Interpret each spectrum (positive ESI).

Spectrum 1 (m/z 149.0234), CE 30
# Large (> 20 %)
121.0286 [C7H5O2+ (loss of CO)]	149.0233 [precursor]
# Small (≤ 20 %)
93.0337 [C6H5O+ (loss of C2O2)]	111.0440	121.0392
Assignment: The ion is C8H5O3+. Elutes at 402 s.

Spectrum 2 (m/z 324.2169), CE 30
# Large (> 20 %)
149.0233 [C8H5O3+]
# Small (≤ 20 %)
205.0859	218.9762
Assignment: The ion is C18H30NO4+. Elutes at 403 s.
Ranked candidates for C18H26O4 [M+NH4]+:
  Dipentyl phthalate, CCCCCOC(=O)c1ccccc1C(=O)OCCCCC: 11%
  other: 89%

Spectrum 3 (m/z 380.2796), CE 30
# Large (> 20 %)
102.1277 [C6H16N+]
# Small (≤ 20 %)
85.1012 [C6H13+]
Assignment: The ion is C22H38NO4+. Elutes at 406 s.

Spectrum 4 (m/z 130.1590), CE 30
# Large (> 20 %)
88.1121 [C5H14N+ (loss of C3H6)]	130.1590 [precursor]
# Small (≤ 20 %)
74.0964 [C4H12N+ (loss of C4H8)]
Assignment: The ion is C8H20N+. Likely class: Organonitrogen compounds. Elutes at 402 s.

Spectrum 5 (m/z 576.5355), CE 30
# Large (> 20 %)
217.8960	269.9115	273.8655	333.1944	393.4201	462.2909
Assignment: No confident match or formula. Elutes at 401 s.

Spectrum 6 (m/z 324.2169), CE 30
# Large (> 20 %)
149.0233 [C8H5O3+]
# Small (≤ 20 %)
205.0860	218.9838
Assignment: The ion is C18H30NO4+. Elutes at 400 s.

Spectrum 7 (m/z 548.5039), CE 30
# Large (> 20 %)
107.0491 [C7H7O+]	149.0597 [C9H9O2+]	167.0702 [C9H11O3+]	419.3513 [C27H47O3+]
# Small (≤ 20 %)
71.0857 [C5H11+]	85.1012 [C6H13+]	121.0648 [C8H9O+]	163.1117 [C11H15O+]	205.1225 [C13H17O2+]
Assignment: The ion is C35H66NO3+. Elutes at 402 s.

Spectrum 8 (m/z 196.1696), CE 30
# Large (> 20 %)
196.1695 [precursor]
# Small (≤ 20 %)
81.0699 [C6H9+]	84.0443 [C4H6NO+]	95.0855 [C7H11+]
Assignment: The ion is C12H22NO+. Elutes at 404 s.

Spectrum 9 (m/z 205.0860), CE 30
# Large (> 20 %)
149.0233 [C8H5O3+ (loss of C4H8)]
Assignment: The ion is C12H13O3+. Elutes at 405 s.

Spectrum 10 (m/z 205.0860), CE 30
# Large (> 20 %)
149.0233 [C8H5O3+ (loss of C4H8)]
Assignment: The ion is C12H13O3+. Elutes at 403 s.

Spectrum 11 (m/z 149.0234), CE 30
# Large (> 20 %)
121.0285 [C7H5O2+ (loss of CO)]	149.0233 [precursor]
# Small (≤ 20 %)
93.0336 [C6H5O+ (loss of C2O2)]	111.0439	121.0393
Assignment: The ion is C8H5O3+. Elutes at 405 s.

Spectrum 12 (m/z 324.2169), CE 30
# Large (> 20 %)
149.0233 [C8H5O3+]
# Small (≤ 20 %)
205.0865	218.9706
Assignment: The ion is C18H30NO4+. Elutes at 405 s.
Ranked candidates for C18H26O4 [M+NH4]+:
  Dipentyl phthalate, CCCCCOC(=O)c1ccccc1C(=O)OCCCCC: 11%
  other: 89%

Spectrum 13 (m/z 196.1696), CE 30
# Large (> 20 %)
196.1695 [precursor]
# Small (≤ 20 %)
81.0697 [C6H9+]	84.0442 [C4H6NO+]	95.0854 [C7H11+]
Assignment: The ion is C12H22NO+. Elutes at 402 s.

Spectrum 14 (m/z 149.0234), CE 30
# Large (> 20 %)
121.0285 [C7H5O2+ (loss of CO)]	149.0233 [precursor]
# Small (≤ 20 %)
93.0334 [C6H5O+ (loss of C2O2)]	111.0438	121.0392
Assignment: The ion is C8H5O3+. Elutes at 399 s.

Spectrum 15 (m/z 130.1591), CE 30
# Large (> 20 %)
88.1121 [C5H14N+ (loss of C3H6)]	130.1590 [precursor]
# Small (≤ 20 %)
74.0964 [C4H12N+ (loss of C4H8)]
Assignment: The ion is C8H20N+. Elutes at 404 s.

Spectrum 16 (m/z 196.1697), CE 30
# Large (> 20 %)
196.1695 [precursor]
# Small (≤ 20 %)
81.0696 [C6H9+]	84.0445 [C4H6NO+]	95.0856 [C7H11+]
Assignment: The ion is C12H22NO+. Elutes at 399 s.

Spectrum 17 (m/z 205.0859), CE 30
# Large (> 20 %)
149.0233 [C8H5O3+ (loss of C4H8)]
Assignment: The ion is C12H13O3+. Elutes at 401 s.

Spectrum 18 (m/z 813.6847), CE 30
# Large (> 20 %)
184.0733 [C5H15NO4P+]
# Small (≤ 20 %)
86.0964 [C5H12N+]	124.9998 [C2H6O4P+]
Assignment: Lipid SM 42:2;O2 (C47H93N2O6P, [M+H]+); chains and positions are not fixed. Elutes at 402 s.

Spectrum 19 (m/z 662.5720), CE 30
# Large (> 20 %)
341.3047 [C21H41O3+]
# Small (≤ 20 %)
71.0856 [C5H11+]	81.0698 [C6H9+]	85.1012 [C6H13+]	91.0543 [C7H7+]	93.0700 [C7H9+]	95.0855 [C7H11+]	97.1011 [C7H13+]	105.0698 [C8H9+]	109.1011 [C8H13+]	117.0699 [C9H9+]	119.0854 [C9H11+]	121.1013 [C9H13+]	131.0855 [C10H11+]	133.1011 [C10H13+]	171.1167 [C13H15+]	189.1637 [C14H21+]	203.1794 [C15H23+]	269.2261 [C20H29+]	287.2367 [C20H31O+]	361.2732 [C23H37O3+]	627.5363 [C41H71O4+ (loss of H2O + NH3)]
Assignment: [M+NH4]+ of DG 18:0_20:4, C41H72O5 (rule-based lipid annotation). Elutes at 406 s.

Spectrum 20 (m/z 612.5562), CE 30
# Large (> 20 %)
313.2733 [C19H37O3+]	339.2891 [C21H39O3+]	577.5184 [C37H69O4+ (loss of H2O + NH3)]
# Small (≤ 20 %)
71.0855 [C5H11+]	81.0699 [C6H9+]	83.0855 [C6H11+]	85.1011 [C6H13+]	95.0855 [C7H11+]	97.1012 [C7H13+]	109.1011 [C8H13+]	121.1014 [C9H13+]	123.1168 [C9H15+]	135.1169 [C10H15+]	239.2370 [C16H31O+]	265.2516 [C18H33O+]
Assignment: DG 16:0_18:1, C37H70O5, [M+NH4]+; diacylglycerol by its class-specific fragments. Elutes at 405 s.

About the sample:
Source: Homo sapiens
Instrument: Thermo Q Exactive HF hybrid Orbitrap
Genotype: HADHA mutant
Material: iPSC-derived cardiomyocytes
Method: reversed phase C18, positive mode
Time: 6 days
Treatment: fatty acid supplementation
Mass range: lowmz
Study: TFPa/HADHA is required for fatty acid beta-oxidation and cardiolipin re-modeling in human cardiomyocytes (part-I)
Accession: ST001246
